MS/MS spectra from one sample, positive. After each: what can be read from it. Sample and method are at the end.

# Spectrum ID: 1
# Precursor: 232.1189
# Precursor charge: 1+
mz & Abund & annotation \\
130.0499 & 100 & C5H8NO3+ \\
148.0604 & 83 & C5H10NO4+ (C5H8O lost) \\
158.0965 & 79 &  \\
72.0811 & 40 & C4H10N+ \\
102.0550 & 34 & C4H8NO2+ \\
84.0446 & 32 & C4H6NO+ \\
86.0965 & 29 & C5H12N+ \\
214.0865 & 25 &  \\
188.0706 & 24 &  \\
146.1175 & 19 & C7H16NO2+ (C3H2O3 lost) \\
191.0815 & 17 &  \\
85.0650 & 17 & C5H9O+ \\
57.0704 & 16 & C4H9+ \\
159.1006 & 14 &  \\
144.0809 & 13 &  \\
174.0552 & 13 &  \\
168.0808 & 12 &  \\
146.0602 & 10 & C9H8NO+ (CH10O4 lost) \\
84.0809 & 9 & C5H10N+ \\
60.0448 & 7 & C2H6NO+ \\
173.1283 & 7 &  \\
74.0240 & 7 & C2H4NO2+ \\
-> C10H18NO5+; most likely C10H17NO5 as [M+H]+. No structure assigned. Class: Carboxylic acids and derivatives. (p = 0.99). It comes off at 1.7 min.
Structure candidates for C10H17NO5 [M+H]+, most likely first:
CC(C)CC(=O)NC(CCC(=O)O)C(=O)O (0.21)
Glu-C5:0, CCCCC(=O)NC(CCC(=O)O)C(=O)O (in silico) (0.05)
something else (0.74)

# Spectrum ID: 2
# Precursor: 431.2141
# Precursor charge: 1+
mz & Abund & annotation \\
86.0965 & 100 & C5H12N+ \\
116.0706 & 37 & C5H10NO2+ \\
298.1393 & 15 & C13H20N3O5+ \\
70.0654 & 10 & C4H8N+ \\
203.0662 & 8 & C7H11N2O5+ \\
72.0811 & 8 & C4H10N+ \\
229.1546 & 8 & C11H21N2O3+ \\
185.0557 & 5 & C7H9N2O4+ \\
87.0997 & 5 &  \\
270.1443 & 5 & C12H20N3O4+ \\
316.1497 & 4 &  \\
175.0710 & 4 &  \\
271.1268 & 4 &  \\
112.0392 & 4 &  \\
84.0809 & 3 &  \\
129.1023 & 3 &  \\
129.0657 & 2 &  \\
202.0820 & 2 &  \\
157.0607 & 2 &  \\
197.1286 & 2 &  \\
130.0500 & 2 &  \\
-> C18H31N4O8+; most likely C18H30N4O8 as [M+H]+. No structure assigned. (p = 0.95). It comes off at 1.7 min.
Structure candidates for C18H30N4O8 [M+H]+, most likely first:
CC(C)CC(NC(=O)C(CC(=O)O)NC(=O)C(N)CO)C(=O)N1CCCC1C(=O)O (in silico) (0.05)
CC(C)CC(NC(=O)C(CO)NC(=O)C(N)CC(=O)O)C(=O)N1CCCC1C(=O)O (in silico) (0.04)
CCC(C)C(NC(=O)C(CO)NC(=O)C(N)CC(=O)O)C(=O)N1CCCC1C(=O)O (in silico) (0.04)
CCC(C)C(NC(=O)C(CC(=O)O)NC(=O)C(N)CO)C(=O)N1CCCC1C(=O)O (in silico) (0.03)
something else (0.84)

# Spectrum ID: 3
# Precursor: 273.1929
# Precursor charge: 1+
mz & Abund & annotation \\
273.1917 & 100 & C12H25N4O3+ (precursor) \\
86.0965 & 34 & C5H12N+ \\
140.1069 & 32 & C8H14NO+ \\
158.0927 & 31 & C6H12N3O2+ \\
175.1192 & 26 & C6H15N4O2+ (C6H10O lost) \\
84.0809 & 25 & C5H10N+ \\
70.0654 & 24 & C4H8N+ \\
130.0864 & 21 & C6H12NO2+ \\
116.0706 & 21 & C5H10NO2+ \\
228.0654 & 20 &  \\
256.1664 & 18 & C12H22N3O3+ (NH3 lost) \\
214.1438 & 17 & C11H20NO3+ (CH5N3 lost) \\
145.1012 & 14 &  \\
72.0811 & 12 & C4H10N+ \\
186.1130 & 10 & C9H16NO3+ (C3H9N3 lost) \\
129.1020 & 10 & C6H13N2O+ \\
115.0867 & 9 & C5H11N2O+ \\
246.0756 & 8 &  \\
213.1595 & 8 & C11H21N2O2+ (CH4N2O lost) \\
112.0868 & 7 & C5H10N3+ \\
193.0863 & 7 &  \\
105.0699 & 7 & C8H9+ \\
-> C12H25N4O3+; most likely C12H24N4O3 as [M+H]+. No structure assigned. Class: Carboxylic acids and derivatives. (p = 0.97). It comes off at 1.8 min.

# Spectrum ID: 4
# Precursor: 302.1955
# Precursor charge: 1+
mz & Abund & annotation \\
302.1956 & 100 & C15H28NO5+ (precursor) \\
112.0757 & 41 & C6H10NO+ \\
140.0705 & 37 & C7H10NO2+ \\
266.1748 & 27 & C15H24NO3+ (2 H2O lost) \\
86.0965 & 13 & C5H12N+ \\
184.1332 & 13 & C10H18NO2+ \\
101.0598 & 12 & C5H9O2+ \\
100.0757 & 9 & C5H10NO+ \\
267.1776 & 7 &  \\
84.0809 & 6 & C5H10N+ \\
55.0547 & 6 & C4H7+ \\
166.1226 & 5 & C10H16NO+ \\
238.1801 & 5 & C14H24NO2+ (CH2O2 + H2O lost) \\
149.0963 & 4 & C10H13O+ \\
70.0655 & 3 & C4H8N+ \\
83.0492 & 3 & C5H7O+ \\
202.1435 & 3 & C10H20NO3+ \\
141.0740 & 3 &  \\
180.1019 & 3 &  \\
121.1011 & 3 &  \\
81.0701 & 3 & C6H9+ \\
120.0808 & 3 & C8H10N+ \\
-> C15H28NO5+; most likely C15H27NO5 as [M+H]+. No structure assigned. (p = 0.89). It comes off at 2.1 min.

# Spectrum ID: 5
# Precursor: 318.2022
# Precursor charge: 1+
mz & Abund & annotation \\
159.1128 & 100 & C7H15N2O2+ \\
187.1076 & 27 &  \\
72.0810 & 19 & C4H10N+ \\
86.0965 & 10 & C5H12N+ \\
173.1284 & 9 & C8H17N2O2+ \\
160.1164 & 8 &  \\
87.0553 & 8 &  \\
114.0913 & 8 &  \\
60.0448 & 6 &  \\
132.1018 & 6 & C6H14NO2+ \\
188.1112 & 2 &  \\
84.0809 & 2 & C5H10N+ \\
201.1232 & 2 &  \\
70.0654 & 2 & C4H8N+ \\
-> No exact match. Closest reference: ValylIsoleucine, CCC(C)C(NC(=O)C(N)C(C)C)C(=O)O ([M+H]+ 231.1703), shifted by +87.0320 (+C3H5NO2). So [M+H]+ of C14H27N3O5. The scaffold is a hypothesis. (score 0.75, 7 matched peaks). It comes off at 1.8 min.

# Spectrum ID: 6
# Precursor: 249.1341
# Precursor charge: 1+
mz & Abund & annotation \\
175.0866 & 100 & C10H11N2O+ (C2H6N2O lost) \\
232.1083 & 71 & C12H14N3O2+ (NH3 lost) \\
206.1290 & 65 & C11H16N3O+ (HNCO lost) \\
149.1071 & 31 & C9H13N2+ \\
139.0865 & 21 & C7H11N2O+ \\
161.0961 & 18 &  \\
249.1335 & 17 & C12H17N4O2+ (precursor) \\
189.1034 & 12 & C11H13N2O+ (CH4N2O lost) \\
176.0903 & 11 &  \\
233.1112 & 11 &  \\
107.0492 & 9 & C7H7O+ \\
207.1323 & 9 &  \\
86.0964 & 9 & C5H12N+ \\
70.0653 & 7 & C4H8N+ \\
84.0810 & 6 & C5H10N+ \\
149.1321 & 5 &  \\
81.0698 & 5 & C6H9+ \\
150.0671 & 5 & C7H8N3O+ (C5H9NO lost) \\
93.0695 & 4 & C7H9+ \\
120.0803 & 4 & C8H10N+ \\
107.0852 & 4 & C8H11+ \\
147.0549 & 4 & C8H7N2O+ \\
-> Tentative composition C12H17N4O2+. (p = 0.67). It comes off at 2.0 min.

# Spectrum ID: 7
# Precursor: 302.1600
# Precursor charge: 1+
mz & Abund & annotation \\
144.1019 & 100 & C7H14NO2+ \\
86.0965 & 94 & C5H12N+ \\
130.0499 & 66 & C5H8NO3+ \\
130.0862 & 35 & C6H12NO2+ \\
72.0811 & 31 & C4H10N+ \\
132.1018 & 29 & C6H14NO2+ \\
84.0809 & 28 & C5H10N+ \\
198.1124 & 26 & C10H16NO3+ \\
284.1487 & 24 & C14H22NO5+ (H2O lost) \\
302.1588 & 21 & C14H24NO6+ (precursor) \\
143.1179 & 20 &  \\
191.0815 & 18 &  \\
246.0871 & 14 &  \\
171.1130 & 14 &  \\
84.0446 & 12 & C4H6NO+ \\
285.1845 & 12 &  \\
267.1738 & 11 &  \\
70.0655 & 10 & C4H8N+ \\
128.0704 & 10 & C6H10NO2+ \\
172.0606 & 9 & C7H10NO4+ \\
112.0756 & 9 & C6H10NO+ \\
257.1494 & 8 &  \\
-> C14H24NO6+; most likely C14H23NO6 as [M+H]+. No structure assigned. (p = 0.90). It comes off at 1.9 min.

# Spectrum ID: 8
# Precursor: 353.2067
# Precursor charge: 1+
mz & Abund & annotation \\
170.1176 & 100 & C9H16NO2+ \\
138.0913 & 27 & C8H12NO+ \\
210.1124 & 22 & C11H16NO3+ \\
211.0959 & 17 & C11H15O4+ \\
184.0970 & 16 & C9H14NO3+ \\
140.1069 & 14 & C8H14NO+ \\
353.2043 & 12 & C18H29N2O5+ (precursor) \\
110.0601 & 11 & C6H8NO+ \\
70.0654 & 11 & C4H8N+ \\
86.0966 & 10 & C5H12N+ \\
171.1211 & 10 &  \\
335.1962 & 8 & C18H27N2O4+ (H2O lost) \\
120.0807 & 7 & C8H10N+ \\
150.0552 & 7 & C8H8NO2+ \\
95.0856 & 7 & C7H11+ \\
72.0811 & 6 & C4H10N+ \\
152.0704 & 5 & C8H10NO2+ \\
85.0649 & 5 & C5H9O+ \\
196.0966 & 5 & C10H14NO3+ \\
84.0808 & 5 & C5H10N+ \\
110.0964 & 5 & C7H12N+ \\
127.1118 & 4 & C8H15O+ \\
-> Formula only (level 4): C18H28N2O5, [M+H]+. It comes off at 2.1 min.

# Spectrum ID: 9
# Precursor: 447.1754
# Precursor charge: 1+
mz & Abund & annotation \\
147.1128 & 100 & C6H15N2O2+ \\
130.0862 & 50 & C6H12NO2+ \\
84.0809 & 26 & C5H10N+ \\
301.0699 & 24 & C16H13O6+ \\
165.0183 & 20 & C8H5O4+ \\
183.0288 & 18 & C8H7O5+ \\
86.0965 & 14 & C5H12N+ \\
139.0389 & 13 & C7H7O3+ \\
72.0811 & 6 & C4H10N+ \\
148.1165 & 6 &  \\
129.1022 & 6 & C6H13N2O+ \\
91.0574 & 5 &  \\
302.0740 & 5 &  \\
157.1335 & 5 & C8H17N2O+ \\
70.0654 & 4 & C4H8N+ \\
179.0341 & 4 & C9H7O4+ \\
116.0705 & 3 &  \\
149.0236 & 3 &  \\
131.0899 & 3 &  \\
195.0288 & 3 &  \\
200.1029 & 3 &  \\
361.0276 & 2 &  \\
-> C22H27N2O8+; most likely C22H26N2O8 as [M+H]+. No structure assigned. (p = 0.92). It comes off at 1.6 min.

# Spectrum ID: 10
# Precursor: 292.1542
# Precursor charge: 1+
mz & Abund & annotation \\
292.1538 & 100 & C16H22NO4+ (precursor) \\
274.1435 & 36 & C16H20NO3+ (H2O lost) \\
246.1487 & 16 & C15H20NO2+ (CH2O2 lost) \\
86.0965 & 9 & C5H12N+ \\
128.0528 & 9 &  \\
70.0654 & 8 & C4H8N+ \\
146.0635 & 7 &  \\
275.1473 & 7 &  \\
84.0809 & 5 & C5H10N+ \\
72.0811 & 3 & C4H10N+ \\
273.1265 & 3 &  \\
247.1518 & 3 &  \\
129.1022 & 3 &  \\
116.0704 & 2 & C5H10NO2+ \\
102.0372 & 2 &  \\
149.0963 & 2 & C10H13O+ \\
133.0647 & 2 & C9H9O+ \\
69.0702 & 2 & C5H9+ \\
110.0710 & 1 &  \\
173.0091 & 1 &  \\
105.0698 & 1 &  \\
88.0216 & 1 &  \\
-> Tentative composition C16H22NO4+. (p = 0.88). It comes off at 1.7 min.

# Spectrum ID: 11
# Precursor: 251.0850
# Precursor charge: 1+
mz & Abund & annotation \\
234.0583 & 100 & C12H12NO2S+ (NH3 lost) \\
91.0543 & 42 & C7H7+ \\
167.1066 & 33 &  \\
86.0965 & 33 &  \\
216.0476 & 27 & C12H10NOS+ (H2O + NH3 lost) \\
251.0888 & 26 &  \\
84.0809 & 25 & C5H10N+ \\
219.0351 & 24 & C11H9NO2S+• \\
104.1070 & 23 &  \\
210.1099 & 21 &  \\
72.0811 & 19 & C4H10N+ \\
158.1173 & 19 &  \\
121.0650 & 18 & C8H9O+ \\
205.1223 & 18 &  \\
234.1095 & 17 &  \\
70.0654 & 16 & C4H8N+ \\
235.0619 & 16 &  \\
235.1436 & 15 &  \\
233.1157 & 14 &  \\
192.0475 & 13 & C10H10NOS+ (C2H5NO lost) \\
56.9653 & 12 &  \\
84.0446 & 12 & C4H6NO+ \\
-> C12H15N2O2S+; most likely C12H14N2O2S as [M+H]+. No structure assigned. (p = 0.73). It comes off at 1.9 min.

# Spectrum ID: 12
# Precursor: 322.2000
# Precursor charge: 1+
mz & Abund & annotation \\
322.2013 & 100 & C18H28NO4+ (precursor) \\
198.1125 & 33 & C10H16NO3+ \\
180.1019 & 29 & C10H14NO2+ \\
204.1385 & 19 & C13H18NO+ \\
222.1490 & 15 & C13H20NO2+ \\
126.0912 & 11 & C7H12NO+ \\
196.0967 & 9 & C10H14NO3+ \\
101.0597 & 9 & C5H9O2+ \\
55.0547 & 8 & C4H7+ \\
124.0757 & 7 & C7H10NO+ \\
83.0857 & 6 & C6H11+ \\
166.0863 & 6 & C9H12NO2+ \\
86.0966 & 5 & C5H12N+ \\
305.1479 & 4 &  \\
95.0855 & 4 & C7H11+ \\
93.0698 & 4 & C7H9+ \\
70.0655 & 4 & C4H8N+ \\
138.0912 & 4 & C8H12NO+ \\
81.0700 & 4 & C6H9+ \\
107.0856 & 4 & C8H11+ \\
152.1067 & 3 & C9H14NO+ \\
269.1889 & 3 &  \\
-> The ion is C18H28NO4+. (p = 0.97). It comes off at 2.5 min.

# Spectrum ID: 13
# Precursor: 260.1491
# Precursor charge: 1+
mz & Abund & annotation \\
214.1438 & 100 & C11H20NO3+ (CH2O2 lost) \\
196.1333 & 98 & C11H18NO2+ (CH2O2 + H2O lost) \\
86.0966 & 97 & C5H12N+ \\
84.0809 & 89 & C5H10N+ \\
120.0808 & 62 & C8H10N+ \\
70.0655 & 61 & C4H8N+ \\
129.1021 & 50 &  \\
74.0239 & 46 & C2H4NO2+ \\
260.1499 & 45 & C12H22NO5+ (precursor) \\
187.1332 & 42 & C10H19O3+ (C2H3NO2 lost) \\
140.1068 & 34 & C8H14NO+ \\
72.0810 & 33 & C4H10N+ \\
146.0446 & 33 & C5H8NO4+ \\
133.1013 & 26 & C10H13+ \\
161.0960 & 25 & C11H13O+ (CH9NO4 lost) \\
81.0700 & 25 & C6H9+ \\
123.1167 & 25 & C9H15+ \\
147.1125 & 23 &  \\
112.0757 & 22 & C6H10NO+ \\
119.0855 & 21 & C9H11+ \\
207.1016 & 21 & C12H15O3+ (2 H2O + NH3 lost) \\
224.1644 & 21 &  \\
-> C12H22NO5+; most likely C12H21NO5 as [M+H]+. No structure assigned. (p = 0.92). It comes off at 1.8 min.

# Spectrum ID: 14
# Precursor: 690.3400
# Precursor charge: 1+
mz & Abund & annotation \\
213.1234 & 100 & C10H17N2O3+ \\
70.0654 & 28 & C4H8N+ \\
214.1268 & 10 &  \\
116.0706 & 10 & C5H10NO2+ \\
86.0965 & 7 & C5H12N+ \\
245.0947 & 6 &  \\
182.0813 & 4 & C9H12NO3+ \\
366.2373 & 4 &  \\
347.1577 & 4 &  \\
217.1012 & 4 &  \\
104.0528 & 3 &  \\
164.0714 & 3 &  \\
72.0811 & 3 &  \\
301.1211 & 3 &  \\
146.0635 & 2 &  \\
203.0851 & 2 &  \\
126.0914 & 2 &  \\
-> The ion is C30H52N5O11S+. (p = 0.91). It comes off at 2.4 min.

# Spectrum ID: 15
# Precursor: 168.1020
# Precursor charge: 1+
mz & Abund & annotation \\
108.0807 & 100 & C7H10N+ (C2H4O2 lost) \\
84.9598 & 44 &  \\
168.1018 & 26 & C9H14NO2+ (precursor) \\
102.9702 & 10 &  \\
109.0841 & 8 &  \\
150.0911 & 6 & C9H12NO+ (H2O lost) \\
81.0700 & 5 & C6H9+ (C3H5NO2 lost) \\
120.9807 & 4 &  \\
107.0854 & 4 & C8H11+ (CH3NO2 lost) \\
109.1010 & 4 &  \\
93.0698 & 3 &  \\
67.0546 & 3 &  \\
123.1168 & 3 &  \\
143.9967 & 3 &  \\
133.0514 & 2 &  \\
95.0855 & 2 &  \\
55.0183 & 2 &  \\
56.9652 & 2 &  \\
-> C9H14NO2+; most likely C9H13NO2 as [M+H]+. No structure assigned. (p = 0.96). It comes off at 2.9 min.

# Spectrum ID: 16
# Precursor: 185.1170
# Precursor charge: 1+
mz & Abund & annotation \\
69.0702 & 100 & C5H9+ \\
139.1117 & 49 & C9H15O+ (CH2O2 lost) \\
97.1012 & 38 & C7H13+ (C3H4O3 lost) \\
97.0648 & 28 & C6H9O+ (C4H8O2 lost) \\
125.0961 & 23 & C8H13O+ (C2H4O2 lost) \\
121.1012 & 14 &  \\
167.1067 & 14 & C10H15O2+ (H2O lost) \\
55.0547 & 12 & C4H7+ \\
84.9598 & 10 &  \\
83.0493 & 9 & C5H7O+ \\
93.0699 & 9 & C7H9+ (C3H8O3 lost) \\
185.1162 & 8 & C10H17O3+ (precursor) \\
107.0855 & 7 &  \\
95.0855 & 6 & C7H11+ (C3H6O3 lost) \\
70.0735 & 6 &  \\
133.0495 & 6 &  \\
140.1152 & 5 &  \\
115.0390 & 5 & C5H7O3+ (C5H10 lost) \\
115.0753 & 5 & C6H11O2+ (C4H6O lost) \\
55.0183 & 4 & C3H3O+ \\
81.0700 & 4 & C6H9+ \\
126.0912 & 4 &  \\
-> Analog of Allyl hexanoate (C=CCOC(=O)CCCCC); mass difference +27.9949, +CO. Formula C10H16O3, [M+H]+. The scaffold is a hypothesis. It comes off at 2.3 min.

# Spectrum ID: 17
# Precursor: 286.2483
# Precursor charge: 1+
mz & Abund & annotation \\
286.2484 & 100 & C15H32N3O2+ (precursor) \\
156.1384 & 72 & C9H18NO+ \\
100.0757 & 52 & C5H10NO+ \\
86.0965 & 17 & C5H12N+ \\
70.0654 & 12 & C4H8N+ \\
128.0706 & 11 & C6H10NO2+ \\
72.0811 & 10 & C4H10N+ \\
116.0705 & 10 & C5H10NO2+ \\
84.0808 & 8 & C5H10N+ \\
157.1422 & 8 &  \\
170.1540 & 7 & C10H20NO+ \\
183.0289 & 7 &  \\
129.1022 & 6 & C6H13N2O+ \\
269.1897 & 5 &  \\
251.1270 & 5 &  \\
205.1230 & 5 &  \\
85.0398 & 5 & C3H5N2O+ \\
171.1482 & 5 & C9H19N2O+ \\
187.1119 & 4 &  \\
93.0698 & 4 & C7H9+ \\
165.0176 & 4 &  \\
130.0865 & 4 & C6H12NO2+ \\
-> C15H32N3O2+; most likely C15H31N3O2 as [M+H]+. No structure assigned. (p = 0.82). It comes off at 2.0 min.

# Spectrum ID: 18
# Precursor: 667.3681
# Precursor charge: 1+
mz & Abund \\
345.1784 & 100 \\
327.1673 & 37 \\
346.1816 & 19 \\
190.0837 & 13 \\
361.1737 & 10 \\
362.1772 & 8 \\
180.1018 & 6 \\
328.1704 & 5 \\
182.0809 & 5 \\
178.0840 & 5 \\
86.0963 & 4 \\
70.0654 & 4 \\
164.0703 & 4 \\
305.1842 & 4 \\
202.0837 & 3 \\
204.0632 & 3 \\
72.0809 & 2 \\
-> Unknown. It comes off at 2.9 min.

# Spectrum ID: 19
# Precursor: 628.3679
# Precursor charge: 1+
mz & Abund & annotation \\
70.0655 & 100 & C4H8N+ \\
157.0974 & 86 & C7H13N2O2+ \\
185.0921 & 83 & C8H13N2O3+ \\
384.1877 & 83 & C16H26N5O6+ \\
238.1187 & 48 & C11H16N3O3+ \\
86.0966 & 48 & C5H12N+ \\
256.1291 & 48 &  \\
200.1030 & 42 & C8H14N3O3+ \\
297.1553 & 39 &  \\
273.1557 & 37 & C11H21N4O4+ \\
101.0711 & 35 & C4H9N2O+ \\
497.2720 & 33 &  \\
132.1020 & 25 & C6H14NO2+ \\
628.3663 & 21 & C28H50N7O9+ (precursor) \\
169.0975 & 18 & C8H13N2O2+ \\
141.1023 & 17 & C7H13N2O+ \\
385.1903 & 16 &  \\
214.1544 & 15 & C10H20N3O2+ \\
84.0444 & 14 & C4H6NO+ \\
89.0710 & 14 & C3H9N2O+ \\
197.1290 & 12 & C10H17N2O2+ \\
196.1445 & 11 & C10H18N3O+ \\
-> C28H50N7O9+; most likely C28H49N7O9 as [M+H]+. No structure assigned. Class: Polypeptides. (p = 0.96). It comes off at 2.4 min.

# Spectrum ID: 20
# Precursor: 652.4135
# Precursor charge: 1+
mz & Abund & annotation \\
89.0598 & 100 & C4H9O2+ \\
329.1469 & 72 & C15H23NO7+• \\
133.0859 & 62 & C6H13O3+ \\
347.1579 & 24 & C15H25NO8+• \\
177.1122 & 17 & C8H17O4+ \\
299.1095 & 16 &  \\
87.0441 & 14 & C4H7O2+ \\
182.0812 & 14 & C9H12NO3+ \\
331.1625 & 12 & C15H25NO7+• \\
164.0707 & 9 & C9H10NO2+ \\
86.0966 & 6 &  \\
70.0654 & 5 &  \\
131.0701 & 5 & C6H11O3+ \\
447.3481 & 4 &  \\
90.0631 & 4 &  \\
72.0811 & 4 &  \\
204.0632 & 3 &  \\
196.0971 & 3 &  \\
183.0848 & 3 &  \\
332.1665 & 3 &  \\
134.0893 & 3 &  \\
84.0810 & 3 &  \\
-> The ion is C28H62NO15+. Class: Organooxygen compounds. (p = 0.97). It comes off at 2.6 min.

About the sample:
Source: Rattus norvegicus
MS platform: Q Exactive
Material: feces
Title: ONR RatStudy
Keywords: Sleep Deprivation
Repository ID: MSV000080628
